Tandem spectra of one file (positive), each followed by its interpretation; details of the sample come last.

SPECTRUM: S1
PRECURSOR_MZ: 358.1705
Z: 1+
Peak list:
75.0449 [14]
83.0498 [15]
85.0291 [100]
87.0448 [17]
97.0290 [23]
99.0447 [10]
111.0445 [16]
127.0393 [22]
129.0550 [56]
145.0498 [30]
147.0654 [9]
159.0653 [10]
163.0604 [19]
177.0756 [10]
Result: C13H28NO10+; most likely C13H24O10 as [M+NH4]+. No structure assigned. Eluted at 0.8 min.
Assigned peaks: 177.0756 = C7H13O5+; 163.0604 = C6H11O5+; 159.0653 = C7H11O4+; 147.0654 = C6H11O4+; 145.0498 = C6H9O4+; 129.0550 = C6H9O3+; 127.0393 = C6H7O3+; 111.0445 = C6H7O2+; 99.0447 = C5H7O2+; 97.0290 = C5H5O2+; 87.0448 = C4H7O2+; 85.0291 = C4H5O2+; 83.0498 = C5H7O+; 75.0449 = C3H7O2+

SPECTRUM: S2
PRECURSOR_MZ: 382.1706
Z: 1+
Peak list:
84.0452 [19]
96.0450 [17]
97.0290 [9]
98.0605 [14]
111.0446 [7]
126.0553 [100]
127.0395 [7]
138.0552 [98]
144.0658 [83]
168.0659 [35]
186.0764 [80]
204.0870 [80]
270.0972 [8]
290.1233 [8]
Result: C15H28NO10+; most likely C15H27NO10 as [M+H]+. No structure assigned. Class: Organooxygen compounds. Eluted at 1.0 min.
Assigned peaks: 290.1233 = C12H20NO7+; 270.0972 = C12H16NO6+; 204.0870 = C8H14NO5+; 186.0764 = C8H12NO4+; 168.0659 = C8H10NO3+; 144.0658 = C6H10NO3+; 138.0552 = C7H8NO2+; 127.0395 = C6H7O3+; 126.0553 = C6H8NO2+; 111.0446 = C6H7O2+; 98.0605 = C5H8NO+; 97.0290 = C5H5O2+; 96.0450 = C5H6NO+; 84.0452 = C4H6NO+

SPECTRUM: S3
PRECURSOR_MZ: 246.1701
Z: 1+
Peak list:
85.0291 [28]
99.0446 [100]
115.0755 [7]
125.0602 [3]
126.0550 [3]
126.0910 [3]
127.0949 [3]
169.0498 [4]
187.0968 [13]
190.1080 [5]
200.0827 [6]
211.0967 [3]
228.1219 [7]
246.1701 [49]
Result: The ion is C12H24NO4+. Eluted at 2.6 min.
Assigned peaks: 246.1701 = C12H24NO4+ precursor; 190.1080 = C8H16NO4+; 187.0968 = C9H15O4+; 115.0755 = C6H11O2+; 99.0446 = C5H7O2+; 85.0291 = C4H5O2+

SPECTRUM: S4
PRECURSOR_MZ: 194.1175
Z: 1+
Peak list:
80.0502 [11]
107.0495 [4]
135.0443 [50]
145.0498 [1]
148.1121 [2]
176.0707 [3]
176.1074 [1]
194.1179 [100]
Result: C11H16NO2+; most likely C11H15NO2 as [M+H]+. No structure assigned. Eluted at 1.8 min.
Assigned peaks: 194.1179 = C11H16NO2+ precursor; 148.1121 = C10H14N+; 135.0443 = C8H7O2+; 107.0495 = C7H7O+; 80.0502 = C5H6N+
Ranked candidates for C11H15NO2 [M+H]+: 2-phenyl-2-(propylamino)acetic acid, CCCNC(C(=O)O)c1ccccc1 13%; 2-phenyl-2-(trimethylazaniumyl)acetate, C[N+](C)(C)C(C(=O)[O-])c1ccccc1 7%; other 80%

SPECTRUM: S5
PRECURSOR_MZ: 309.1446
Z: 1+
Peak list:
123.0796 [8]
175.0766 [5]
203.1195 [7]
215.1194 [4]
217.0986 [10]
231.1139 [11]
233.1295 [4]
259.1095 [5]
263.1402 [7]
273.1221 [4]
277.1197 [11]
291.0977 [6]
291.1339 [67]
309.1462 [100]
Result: C15H21N2O5+; most likely C15H20N2O5 as [M+H]+. No structure assigned. Eluted at 2.6 min.
Assigned peaks: 309.1462 = C15H21N2O5+ precursor; 291.1339 = C15H19N2O4+; 277.1197 = C14H17N2O4+; 263.1402 = C14H19N2O3+; 259.1095 = C14H15N2O3+; 233.1295 = C13H17N2O2+; 231.1139 = C13H15N2O2+; 217.0986 = C12H13N2O2+; 215.1194 = C13H15N2O+; 203.1195 = C12H15N2O+; 175.0766 = C11H11O2+

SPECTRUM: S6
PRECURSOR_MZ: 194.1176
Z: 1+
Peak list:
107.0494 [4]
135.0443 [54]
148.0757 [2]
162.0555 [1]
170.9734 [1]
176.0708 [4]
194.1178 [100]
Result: The ion is C11H16NO2+. Eluted at 1.5 min.
Assigned peaks: 194.1178 = C11H16NO2+ precursor; 135.0443 = C8H7O2+; 107.0494 = C7H7O+

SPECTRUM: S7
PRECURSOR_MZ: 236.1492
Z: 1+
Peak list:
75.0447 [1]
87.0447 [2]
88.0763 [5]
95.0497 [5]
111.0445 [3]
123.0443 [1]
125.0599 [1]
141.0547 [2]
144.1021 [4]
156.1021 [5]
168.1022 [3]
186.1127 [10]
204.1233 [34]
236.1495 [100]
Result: The ion is C10H22NO5+. Class: Organooxygen compounds. Eluted at 0.6 min.
Assigned peaks: 236.1495 = C10H22NO5+ precursor; 204.1233 = C9H18NO4+; 186.1127 = C9H16NO3+; 168.1022 = C9H14NO2+; 156.1021 = C8H14NO2+; 144.1021 = C7H14NO2+; 141.0547 = C7H9O3+; 123.0443 = C7H7O2+; 111.0445 = C6H7O2+; 95.0497 = C6H7O+; 88.0763 = C4H10NO+; 87.0447 = C4H7O2+

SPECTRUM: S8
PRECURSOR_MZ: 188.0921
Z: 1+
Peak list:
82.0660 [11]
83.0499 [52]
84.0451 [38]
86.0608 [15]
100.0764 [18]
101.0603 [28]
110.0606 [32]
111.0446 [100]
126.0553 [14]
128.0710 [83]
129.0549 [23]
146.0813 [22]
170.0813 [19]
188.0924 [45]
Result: The ion is C8H14NO4+. Eluted at 1.2 min.
Assigned peaks: 188.0924 = C8H14NO4+ precursor; 170.0813 = C8H12NO3+; 146.0813 = C6H12NO3+; 129.0549 = C6H9O3+; 128.0710 = C6H10NO2+; 126.0553 = C6H8NO2+; 111.0446 = C6H7O2+; 110.0606 = C6H8NO+; 101.0603 = C5H9O2+; 100.0764 = C5H10NO+; 86.0608 = C4H8NO+; 84.0451 = C4H6NO+; 83.0499 = C5H7O+; 82.0660 = C5H8N+

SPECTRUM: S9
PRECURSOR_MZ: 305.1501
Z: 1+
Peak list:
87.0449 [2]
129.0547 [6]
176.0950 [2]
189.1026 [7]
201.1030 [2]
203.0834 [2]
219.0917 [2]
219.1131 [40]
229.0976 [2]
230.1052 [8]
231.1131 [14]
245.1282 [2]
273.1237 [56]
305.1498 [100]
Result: Ion C16H21N2O4+; neutral C16H20N2O4, RDBE 8; structure open. Eluted at 1.8 min.
Assigned peaks: 305.1498 = C16H21N2O4+ precursor; 273.1237 = C15H17N2O3+; 245.1282 = C14H17N2O2+; 231.1131 = C13H15N2O2+; 230.1052 = C13H14N2O2+•; 219.1131 = C12H15N2O2+; 189.1026 = C11H13N2O+; 129.0547 = C6H9O3+

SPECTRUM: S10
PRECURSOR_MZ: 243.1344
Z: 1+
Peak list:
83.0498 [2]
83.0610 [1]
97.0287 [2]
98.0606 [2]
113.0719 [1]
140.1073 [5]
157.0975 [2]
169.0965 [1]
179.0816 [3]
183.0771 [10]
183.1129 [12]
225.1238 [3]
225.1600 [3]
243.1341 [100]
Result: Ion formula probably C11H19N2O4+. Eluted at 0.9 min.
Assigned peaks: 243.1341 = C11H19N2O4+ precursor; 225.1238 = C11H17N2O3+; 183.1129 = C9H15N2O2+; 183.0771 = C8H11N2O3+; 179.0816 = C9H11N2O2+; 157.0975 = C7H13N2O2+; 140.1073 = C8H14NO+; 113.0719 = C5H9N2O+; 98.0606 = C5H8NO+; 97.0287 = C5H5O2+; 83.0610 = C4H7N2+; 83.0498 = C5H7O+

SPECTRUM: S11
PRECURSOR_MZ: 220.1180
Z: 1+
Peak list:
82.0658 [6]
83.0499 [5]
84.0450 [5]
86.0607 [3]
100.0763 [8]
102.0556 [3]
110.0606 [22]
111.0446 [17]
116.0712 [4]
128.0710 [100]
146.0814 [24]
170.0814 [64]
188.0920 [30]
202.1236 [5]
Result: C9H18NO5+; most likely C9H17NO5 as [M+H]+. No structure assigned. Eluted at 1.0 min.
Assigned peaks: 188.0920 = C8H14NO4+; 170.0814 = C8H12NO3+; 146.0814 = C6H12NO3+; 128.0710 = C6H10NO2+; 111.0446 = C6H7O2+; 110.0606 = C6H8NO+; 100.0763 = C5H10NO+; 84.0450 = C4H6NO+; 83.0499 = C5H7O+; 82.0658 = C5H8N+

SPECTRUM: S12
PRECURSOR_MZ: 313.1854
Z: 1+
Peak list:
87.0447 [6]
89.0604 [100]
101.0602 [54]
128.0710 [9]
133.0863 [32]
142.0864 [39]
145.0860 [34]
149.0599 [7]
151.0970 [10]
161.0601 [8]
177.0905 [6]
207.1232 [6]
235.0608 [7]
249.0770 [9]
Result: C13H29O8+; most likely C13H28O8 as [M+H]+. No structure assigned. Eluted at 2.5 min.
Assigned peaks: 207.1232 = C9H19O5+; 161.0601 = C10H9O2+; 151.0970 = C6H15O4+; 149.0599 = C9H9O2+; 145.0860 = C7H13O3+; 133.0863 = C6H13O3+; 101.0602 = C5H9O2+; 89.0604 = C4H9O2+; 87.0447 = C4H7O2+

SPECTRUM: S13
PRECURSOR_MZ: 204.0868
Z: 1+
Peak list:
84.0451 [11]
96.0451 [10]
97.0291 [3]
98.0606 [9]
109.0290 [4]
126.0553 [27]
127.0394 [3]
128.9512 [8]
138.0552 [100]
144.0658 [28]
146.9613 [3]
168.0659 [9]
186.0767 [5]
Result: The ion is C8H14NO5+. Possibly formed in the source. Eluted at 0.7 min.
Assigned peaks: 186.0767 = C8H12NO4+; 168.0659 = C8H10NO3+; 144.0658 = C6H10NO3+; 138.0552 = C7H8NO2+; 126.0553 = C6H8NO2+; 109.0290 = C6H5O2+; 98.0606 = C5H8NO+; 96.0451 = C5H6NO+; 84.0451 = C4H6NO+

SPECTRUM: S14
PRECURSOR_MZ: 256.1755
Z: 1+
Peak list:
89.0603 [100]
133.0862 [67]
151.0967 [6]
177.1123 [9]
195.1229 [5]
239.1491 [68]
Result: C10H22O6, seen as [M+NH4]+; assigned to pentaethylene glycol, OCCOCCOCCOCCOCCO. Class: Organooxygen compounds. Eluted at 2.3 min.
Assigned peaks: 239.1491 = C10H23O6+; 195.1229 = C8H19O5+ (piece *OCCOCCOCCOCCO); 177.1123 = C8H17O4+ (piece *CCOCCOCCOCCO); 151.0967 = C6H15O4+ (piece *OCCOCCOCCO); 133.0862 = C6H13O3+ (piece *CCOCCOCCO); 89.0603 = C4H9O2+ (piece *CCOCCO)
Ranked candidates for C10H22O6 [M+NH4]+: pentaethylene glycol, OCCOCCOCCOCCOCCO 91%; other 9%

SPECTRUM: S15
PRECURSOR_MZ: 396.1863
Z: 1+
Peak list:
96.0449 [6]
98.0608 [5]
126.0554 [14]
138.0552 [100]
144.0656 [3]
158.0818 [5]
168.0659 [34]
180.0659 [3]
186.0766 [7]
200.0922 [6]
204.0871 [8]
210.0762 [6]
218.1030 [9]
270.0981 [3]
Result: C16H30NO10+; most likely C16H29NO10 as [M+H]+. No structure assigned. Class: Organooxygen compounds. Eluted at 1.4 min.
Assigned peaks: 218.1030 = C9H16NO5+; 210.0762 = C10H12NO4+; 204.0871 = C8H14NO5+; 200.0922 = C9H14NO4+; 186.0766 = C8H12NO4+; 168.0659 = C8H10NO3+; 158.0818 = C7H12NO3+; 138.0552 = C7H8NO2+; 126.0554 = C6H8NO2+; 98.0608 = C5H8NO+; 96.0449 = C5H6NO+

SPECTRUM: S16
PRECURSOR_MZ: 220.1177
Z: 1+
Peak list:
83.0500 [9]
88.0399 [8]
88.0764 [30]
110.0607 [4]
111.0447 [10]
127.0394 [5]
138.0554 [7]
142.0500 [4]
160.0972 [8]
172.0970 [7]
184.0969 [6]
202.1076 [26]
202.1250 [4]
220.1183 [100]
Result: The ion is C9H18NO5+. Eluted at 0.6 min.
Assigned peaks: 220.1183 = C9H18NO5+ precursor; 202.1076 = C9H16NO4+; 184.0969 = C9H14NO3+; 172.0970 = C8H14NO3+; 160.0972 = C7H14NO3+; 142.0500 = C6H8NO3+; 138.0554 = C7H8NO2+; 127.0394 = C6H7O3+; 111.0447 = C6H7O2+; 110.0607 = C6H8NO+; 88.0764 = C4H10NO+; 88.0399 = C3H6NO2+; 83.0500 = C5H7O+

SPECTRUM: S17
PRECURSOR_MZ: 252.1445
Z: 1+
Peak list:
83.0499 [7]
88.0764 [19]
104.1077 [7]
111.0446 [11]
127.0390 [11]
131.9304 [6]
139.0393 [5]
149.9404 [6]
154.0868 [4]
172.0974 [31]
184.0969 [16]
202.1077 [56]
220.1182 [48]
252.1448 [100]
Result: C10H22NO6+; most likely C10H21NO6 as [M+H]+. No structure assigned. Eluted at 0.7 min.
Assigned peaks: 252.1448 = C10H22NO6+ precursor; 220.1182 = C9H18NO5+; 202.1077 = C9H16NO4+; 184.0969 = C9H14NO3+; 172.0974 = C8H14NO3+; 154.0868 = C8H12NO2+; 139.0393 = C7H7O3+; 127.0390 = C6H7O3+; 111.0446 = C6H7O2+; 104.1077 = C5H14NO+; 88.0764 = C4H10NO+; 83.0499 = C5H7O+
Ranked candidates for C10H21NO6 [M+H]+: COC1OC(CO)C(O)C(OCCCN)C1O 19%; 2-[(3-hydroxypropylamino)methyl]-6-methoxyoxane-3,4,5-triol, COC1OC(CNCCCO)C(O)C(O)C1O 3%; other 78%

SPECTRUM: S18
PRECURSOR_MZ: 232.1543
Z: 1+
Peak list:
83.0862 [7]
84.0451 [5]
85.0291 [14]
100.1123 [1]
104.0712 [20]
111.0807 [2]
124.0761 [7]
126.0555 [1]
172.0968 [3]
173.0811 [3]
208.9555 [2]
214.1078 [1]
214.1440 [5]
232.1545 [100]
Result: The ion is C11H22NO4+. Eluted at 1.2 min.
Assigned peaks: 232.1545 = C11H22NO4+ precursor; 214.1440 = C11H20NO3+; 173.0811 = C8H13O4+; 172.0968 = C8H14NO3+; 126.0555 = C6H8NO2+; 124.0761 = C7H10NO+; 111.0807 = C7H11O+; 104.0712 = C4H10NO2+; 100.1123 = C6H14N+; 85.0291 = C4H5O2+; 84.0451 = C4H6NO+; 83.0862 = C6H11+

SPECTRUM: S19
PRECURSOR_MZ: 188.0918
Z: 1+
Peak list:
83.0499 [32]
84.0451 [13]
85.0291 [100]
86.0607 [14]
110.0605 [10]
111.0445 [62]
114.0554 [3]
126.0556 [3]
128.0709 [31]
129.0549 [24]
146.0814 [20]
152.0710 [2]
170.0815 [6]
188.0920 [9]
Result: The ion is C8H14NO4+. Possibly formed in the source. Eluted at 0.9 min.
Assigned peaks: 188.0920 = C8H14NO4+ precursor; 170.0815 = C8H12NO3+; 146.0814 = C6H12NO3+; 129.0549 = C6H9O3+; 128.0709 = C6H10NO2+; 111.0445 = C6H7O2+; 110.0605 = C6H8NO+; 86.0607 = C4H8NO+; 85.0291 = C4H5O2+; 84.0451 = C4H6NO+; 83.0499 = C5H7O+

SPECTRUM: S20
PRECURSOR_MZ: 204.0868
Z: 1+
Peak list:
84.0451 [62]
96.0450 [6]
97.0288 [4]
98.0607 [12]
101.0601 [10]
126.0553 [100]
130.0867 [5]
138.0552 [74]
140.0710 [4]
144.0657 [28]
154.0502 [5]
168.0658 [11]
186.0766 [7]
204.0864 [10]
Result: The ion is C8H14NO5+. Possibly formed in the source. Eluted at 0.8 min.
Assigned peaks: 204.0864 = C8H14NO5+ precursor; 186.0766 = C8H12NO4+; 168.0658 = C8H10NO3+; 154.0502 = C7H8NO3+; 144.0657 = C6H10NO3+; 138.0552 = C7H8NO2+; 130.0867 = C6H12NO2+; 126.0553 = C6H8NO2+; 101.0601 = C5H9O2+; 98.0607 = C5H8NO+; 96.0450 = C5H6NO+; 84.0451 = C4H6NO+

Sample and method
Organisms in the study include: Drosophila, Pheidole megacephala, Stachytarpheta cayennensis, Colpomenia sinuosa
Acquired on: Q Exactive
Extract: methanol (100%)
Method: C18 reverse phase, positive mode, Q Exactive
Latitude and longitude as deposited: 21.63 N, 158.04 W
Material: seawater dissolved organic matter
Dataset: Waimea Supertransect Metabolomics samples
